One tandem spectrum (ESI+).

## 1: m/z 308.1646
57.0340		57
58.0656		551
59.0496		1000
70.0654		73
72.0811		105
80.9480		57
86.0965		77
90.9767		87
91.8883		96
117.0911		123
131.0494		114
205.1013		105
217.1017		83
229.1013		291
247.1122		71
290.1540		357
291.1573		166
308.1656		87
Likely formula C20H21NO2 ([M+H]+, ion C20H22NO2+). Likely class: Dibenzocycloheptenes. Observed at 4.0 min.
Fragment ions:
m/z 57.0340 C3H5O+
m/z 58.0656 C3H8N+
m/z 59.0496 C3H7O+
m/z 70.0654 C4H8N+
m/z 72.0811 C4H10N+
m/z 86.0965 C5H12N+
m/z 117.0911 C6H13O2+
m/z 131.0494 C9H7O+
m/z 205.1013 C16H13+
m/z 217.1017 C17H13+
m/z 229.1013 C18H13+
m/z 247.1122 C18H15O+
m/z 290.1540 C20H20NO+
m/z 308.1656 precursor

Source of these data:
Mass spectrometer: Q Exactive
Study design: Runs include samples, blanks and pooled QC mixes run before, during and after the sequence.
Method: middle of sequence
Run type: pooled QC
Dataset: Laboratory UC Berkeley Metabolomics
Tags: metabolomics, LC/MS
